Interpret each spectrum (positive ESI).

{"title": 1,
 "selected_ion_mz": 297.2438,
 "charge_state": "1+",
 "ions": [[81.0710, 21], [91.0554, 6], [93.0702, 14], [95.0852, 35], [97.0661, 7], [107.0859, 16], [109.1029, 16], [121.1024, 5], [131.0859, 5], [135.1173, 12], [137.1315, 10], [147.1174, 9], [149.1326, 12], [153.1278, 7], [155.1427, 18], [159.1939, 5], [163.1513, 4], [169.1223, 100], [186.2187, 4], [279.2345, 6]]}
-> The ion is C18H33O3+. Estimated probability 1.00. Observed at 450 s.
Peak formulas, by exact mass: 169.1223 = C10H17O2+ loss of C8H16O; 155.1427 = C10H19O+ loss of C8H14O2; 153.1278 = C10H17O+ loss of C8H16O2; 149.1326 = C11H17+ loss of C7H16O3; 147.1174 = C11H15+ loss of C7H18O3; 137.1315 = C10H17+ loss of C8H16O3; 135.1173 = C10H15+ loss of C8H18O3; 131.0859 = C10H11+ loss of C8H22O3; 107.0859 = C8H11+ loss of C10H22O3; 95.0852 = C7H11+; 93.0702 = C7H9+; 91.0554 = C7H7+; 81.0710 = C6H9+

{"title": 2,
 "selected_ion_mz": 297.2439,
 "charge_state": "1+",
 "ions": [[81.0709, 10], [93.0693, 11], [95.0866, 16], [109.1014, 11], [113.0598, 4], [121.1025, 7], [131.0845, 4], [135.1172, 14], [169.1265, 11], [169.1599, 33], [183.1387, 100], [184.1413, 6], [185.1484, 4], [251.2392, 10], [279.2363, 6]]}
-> The ion is C18H33O3+. Estimated probability 0.99. Observed at 451 s.
Peak formulas, by exact mass: 183.1387 = C11H19O2+ loss of C7H14O; 169.1599 = C11H21O+ loss of C7H12O2; 135.1172 = C10H15+ loss of C8H18O3; 131.0845 = C10H11+ loss of C8H22O3; 113.0598 = C6H9O2+ loss of C12H24O; 109.1014 = C8H13+ loss of C10H20O3; 95.0866 = C7H11+; 93.0693 = C7H9+; 81.0709 = C6H9+

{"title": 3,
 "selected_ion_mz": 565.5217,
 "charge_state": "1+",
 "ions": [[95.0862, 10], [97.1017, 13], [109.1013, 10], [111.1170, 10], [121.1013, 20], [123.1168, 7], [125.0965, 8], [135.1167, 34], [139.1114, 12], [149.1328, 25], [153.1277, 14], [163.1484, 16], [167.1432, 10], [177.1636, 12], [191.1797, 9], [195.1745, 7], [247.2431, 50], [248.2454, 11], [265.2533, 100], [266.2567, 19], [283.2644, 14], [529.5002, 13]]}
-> The ion is C36H69O4+. Estimated probability 1.00. Observed at 540 s.
Peak formulas, by exact mass: 529.5002 = C36H65O2+ loss of 2 H2O; 283.2644 = C18H35O2+; 265.2533 = C18H33O+; 247.2431 = C18H31+; 195.1745 = C13H23O+; 191.1797 = C14H23+; 177.1636 = C13H21+; 167.1432 = C11H19O+; 163.1484 = C12H19+; 153.1277 = C10H17O+; 149.1328 = C11H17+; 139.1114 = C9H15O+; 135.1167 = C10H15+; 125.0965 = C8H13O+; 123.1168 = C9H15+; 121.1013 = C9H13+; 111.1170 = C8H15+; 109.1013 = C8H13+; 97.1017 = C7H13+; 95.0862 = C7H11+

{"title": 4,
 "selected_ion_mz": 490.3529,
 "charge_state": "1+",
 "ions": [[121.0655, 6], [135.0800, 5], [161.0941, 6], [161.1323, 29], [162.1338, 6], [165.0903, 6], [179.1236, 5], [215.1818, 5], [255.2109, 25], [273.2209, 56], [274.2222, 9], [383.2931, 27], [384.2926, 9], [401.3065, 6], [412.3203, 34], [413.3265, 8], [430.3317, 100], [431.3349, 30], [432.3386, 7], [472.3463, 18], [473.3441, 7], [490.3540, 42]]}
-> Likely formula C29H47NO5 ([M+H]+, ion C29H48NO5+). Likely class: Steroids and steroid derivatives. Estimated probability 0.94. Observed at 309 s.
Candidates for C29H47NO5 [M+H]+, with the chance of each: CC(=O)OC1CC(CO)CNC12OC1CC3C4CCC5CC(O)CCC5(C)C4CCC3(C)C1C2C (in silico) (0.15); CC(=O)OC1CCC2(C)C(CCC3C2CCC2(C)C3CC3OC4(NCC(CO)CC4O)C(C)C32)C1 (in silico) (0.03); none of these (0.82)
Peak formulas, by exact mass: 490.3540 = C29H48NO5+ (precursor); 430.3317 = C27H44NO3+ loss of C2H4O2; 412.3203 = C27H42NO2+ loss of C2H6O3; 401.3065 = C26H41O3+ loss of C3H7NO2; 383.2931 = C26H39O2+ loss of C3H9NO3; 273.2209 = C19H29O+; 255.2109 = C19H27+; 165.0903 = C10H13O2+; 161.1323 = C12H17+; 135.0800 = C9H11O+; 121.0655 = C8H9O+

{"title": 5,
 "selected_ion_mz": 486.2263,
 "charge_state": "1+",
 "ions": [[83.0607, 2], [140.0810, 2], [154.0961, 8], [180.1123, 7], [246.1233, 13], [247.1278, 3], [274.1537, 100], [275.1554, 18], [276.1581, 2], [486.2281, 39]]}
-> Likely formula C25H32ClN5O3 ([M+H]+, ion C25H33ClN5O3+). Estimated probability 0.92. Observed at 287 s.
Candidates for C25H32ClN5O3 [M+H]+, with the chance of each: CCc1nn(CCCN2CCN(c3ccc(O)c(Cl)c3)CC2)c(=O)n1CCOc1ccccc1 (0.44); Hydroxynefazodone, CC(O)c1nn(CCCN2CCN(c3cccc(Cl)c3)CC2)c(=O)n1CCOc1ccccc1 (0.15); none of these (0.41)
Peak formulas, by exact mass: 486.2281 = C25H33ClN5O3+ (precursor); 274.1537 = C15H20N3O2+; 246.1233 = C13H16N3O2+; 180.1123 = C9H14N3O+

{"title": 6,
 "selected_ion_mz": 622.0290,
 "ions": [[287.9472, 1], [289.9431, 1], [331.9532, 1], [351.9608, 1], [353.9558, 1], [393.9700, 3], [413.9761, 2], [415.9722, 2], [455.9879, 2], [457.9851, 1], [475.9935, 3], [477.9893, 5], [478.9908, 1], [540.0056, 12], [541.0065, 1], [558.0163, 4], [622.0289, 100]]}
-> Unassigned. Observed at 317 s.

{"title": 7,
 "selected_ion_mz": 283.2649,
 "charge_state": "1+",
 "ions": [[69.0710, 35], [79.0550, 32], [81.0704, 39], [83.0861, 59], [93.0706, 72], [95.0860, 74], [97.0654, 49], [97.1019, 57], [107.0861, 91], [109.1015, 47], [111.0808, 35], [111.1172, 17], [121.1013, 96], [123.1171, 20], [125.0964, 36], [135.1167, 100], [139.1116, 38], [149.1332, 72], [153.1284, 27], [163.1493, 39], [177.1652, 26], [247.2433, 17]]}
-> The ion is C18H35O2+. Likely class: Fatty Acyls. Estimated probability 1.00. Observed at 458 s.
Peak formulas, by exact mass: 247.2433 = C18H31+ loss of 2 H2O; 153.1284 = C10H17O+ loss of C8H18O; 149.1332 = C11H17+ loss of C7H18O2; 139.1116 = C9H15O+ loss of C9H20O; 135.1167 = C10H15+ loss of C8H20O2; 125.0964 = C8H13O+ loss of C10H22O; 123.1171 = C9H15+ loss of C9H20O2; 121.1013 = C9H13+ loss of C9H22O2; 111.1172 = C8H15+ loss of C10H20O2; 111.0808 = C7H11O+ loss of C11H24O; 109.1015 = C8H13+ loss of C10H22O2; 107.0861 = C8H11+ loss of C10H24O2; 97.1019 = C7H13+ loss of C11H22O2; 97.0654 = C6H9O+ loss of C12H26O; 95.0860 = C7H11+ loss of C11H24O2; 93.0706 = C7H9+ loss of C11H26O2; 83.0861 = C6H11+; 81.0704 = C6H9+; 79.0550 = C6H7+; 69.0710 = C5H9+

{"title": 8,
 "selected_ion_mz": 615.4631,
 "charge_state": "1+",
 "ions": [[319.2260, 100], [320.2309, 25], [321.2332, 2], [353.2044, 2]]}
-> The ion is C36H64NaO6+. Estimated probability 0.96. Observed at 450 s.

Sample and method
Organism or sample type: Homo sapiens
Mass spectrometer: maXis
Preparation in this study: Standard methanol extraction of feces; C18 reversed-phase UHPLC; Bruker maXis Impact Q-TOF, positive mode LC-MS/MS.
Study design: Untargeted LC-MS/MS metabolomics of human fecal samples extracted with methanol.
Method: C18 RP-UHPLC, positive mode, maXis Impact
Material: feces
Extract: methanol
Data set: DDW fecal samples
Keywords: human, fecal
